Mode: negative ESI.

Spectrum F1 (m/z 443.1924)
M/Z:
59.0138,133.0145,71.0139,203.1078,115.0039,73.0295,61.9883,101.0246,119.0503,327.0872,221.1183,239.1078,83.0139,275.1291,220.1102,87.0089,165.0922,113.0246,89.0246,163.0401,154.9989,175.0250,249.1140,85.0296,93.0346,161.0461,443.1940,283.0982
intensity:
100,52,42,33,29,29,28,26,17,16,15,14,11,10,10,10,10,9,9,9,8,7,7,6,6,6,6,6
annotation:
C2H3O2-,C4H5O5-,C3H3O2-,C13H15O2-,C4H3O4-,C3H5O2-,-,C4H5O3-,C8H7O-,C18H15O6-,C13H17O3-,C16H15O2-,C4H3O2-,C16H19O4-,C13H16O3-•,C3H3O3-,C10H13O2-,C5H5O3-,C3H5O3-,C9H7O3-,-,C6H7O6-,C14H17O4-,C4H5O2-,C6H5O-,C6H9O5-,precursor,-
What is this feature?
The ion is C21H31O10-. CE 27.5.

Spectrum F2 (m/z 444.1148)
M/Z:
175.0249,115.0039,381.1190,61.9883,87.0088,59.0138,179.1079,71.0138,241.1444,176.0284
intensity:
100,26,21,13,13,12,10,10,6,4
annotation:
C6H7O6-,C4H3O4-,-,-,C3H3O3-,C2H3O2-,C11H15O2-,C3H3O2-,-,-
Which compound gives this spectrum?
Best ion formula, uncertain: C18H22NO12-. CE 27.5.

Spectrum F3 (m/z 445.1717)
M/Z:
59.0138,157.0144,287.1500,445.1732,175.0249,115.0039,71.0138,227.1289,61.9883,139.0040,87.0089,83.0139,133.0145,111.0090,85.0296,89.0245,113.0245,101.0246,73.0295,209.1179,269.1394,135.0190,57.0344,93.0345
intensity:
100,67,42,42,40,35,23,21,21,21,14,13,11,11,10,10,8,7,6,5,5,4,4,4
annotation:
C2H3O2-,C6H5O5-,C14H23O6-,precursor,C6H7O6-,C4H3O4-,C3H3O2-,C12H19O4-,-,-,C3H3O3-,C4H3O2-,C4H5O5-,C5H3O3-,C4H5O2-,C3H5O3-,C5H5O3-,C4H5O3-,C3H5O2-,C12H17O3-,C14H21O5-,-,C3H5O-,C6H5O-
Identity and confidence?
The ion is C20H29O11-. CE 27.5.

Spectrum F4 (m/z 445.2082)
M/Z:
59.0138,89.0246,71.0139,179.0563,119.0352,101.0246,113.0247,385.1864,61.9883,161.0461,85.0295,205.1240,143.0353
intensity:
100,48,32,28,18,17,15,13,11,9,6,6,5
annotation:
C2H3O2-,C3H5O3-,C3H3O2-,C6H11O6-,C4H7O4-,C4H5O3-,C5H5O3-,C19H29O8-,-,C6H9O5-,C4H5O2-,C13H17O2-,C6H7O4-
What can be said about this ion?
The ion is C21H33O10-. Likely class: Prenol lipids. CE 27.5.

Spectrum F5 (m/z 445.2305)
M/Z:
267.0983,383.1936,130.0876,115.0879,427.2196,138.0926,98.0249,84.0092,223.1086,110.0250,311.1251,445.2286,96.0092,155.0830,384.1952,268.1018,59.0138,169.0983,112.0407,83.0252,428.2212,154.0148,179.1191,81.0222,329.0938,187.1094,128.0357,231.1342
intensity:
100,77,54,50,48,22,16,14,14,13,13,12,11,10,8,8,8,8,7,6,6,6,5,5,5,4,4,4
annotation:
C12H15N2O5-,C17H27N4O6-,C6H12NO2-,C5H11N2O-,C19H31N4O7-,C8H12NO-,C4H4NO2-,C3H2NO2-,C11H15N2O3-,C5H4NO2-,C14H19N2O6-,precursor,C4H2NO2-,C7H11N2O2-,-,-,C2H3O2-,C8H13N2O2-,C5H6NO2-,C3H3N2O-,-,C6H4NO4-,C10H15N2O-,-,-,C8H15N2O3-,C5H6NO3-,C10H19N2O4-
Identity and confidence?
C19H33N4O8-; most likely C19H34N4O8 as [M-H]-. No structure assigned. Likely class: Polypeptides. CE 27.5.

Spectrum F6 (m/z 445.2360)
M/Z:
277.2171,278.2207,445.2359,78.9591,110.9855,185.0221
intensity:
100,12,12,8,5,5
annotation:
C18H29O2-,-,precursor,O3P-,CH4O4P-,C4H10O6P-
What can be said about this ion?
C22H38O7P-; most likely C22H39O7P as [M-H]-. No structure assigned. Likely class: Glycerophospholipids. CE 27.5.
Chance of each structure for C22H39O7P [M-H]-: CCC=CCC=CCC=CCCCCCCCC(=O)OCC(O)COP(=O)(O)OC (in silico), p=0.13; CCC=CCC=CCC=CCCCCCCCC(=O)OC(CO)COP(=O)(O)OC (in silico), p=0.04; other, p=0.83

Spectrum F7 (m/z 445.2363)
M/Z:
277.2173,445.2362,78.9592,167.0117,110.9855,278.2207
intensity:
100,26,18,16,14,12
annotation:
C18H29O2-,precursor,O3P-,C4H8O5P-,CH4O4P-,-
What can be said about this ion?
C22H38O7P-; most likely C22H39O7P as [M-H]-. No structure assigned. Likely class: Glycerophospholipids. CE 27.5.
Chance of each structure for C22H39O7P [M-H]-: CCC=CCC=CCC=CCCCCCCCC(=O)OCC(O)COP(=O)(O)OC (in silico), p=0.13; CCC=CCC=CCC=CCCCCCCCC(=O)OC(CO)COP(=O)(O)OC (in silico), p=0.04; other, p=0.83

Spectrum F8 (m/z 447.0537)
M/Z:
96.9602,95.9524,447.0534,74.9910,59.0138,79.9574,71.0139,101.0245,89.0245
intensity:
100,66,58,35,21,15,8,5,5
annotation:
HO4S- hydrogen sulfate,-,precursor,C2H3OS-,C2H3O2-,-,C3H3O2-,-,C3H5O3-
Annotation?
Putatively Indolylmethyl glucosinolate (C16H20N2O9S2, [M-H]-): O=S(=O)(O)ON=C(Cc1c[nH]c2ccccc12)SC1OC(CO)C(O)C(O)C1O. CE 27.5.

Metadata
Source given for the study: Carica papaya
Mass spectrometer: Q Exactive
Project: Reference metabolome of Carica papaya, several tissues, redundant spectra removed
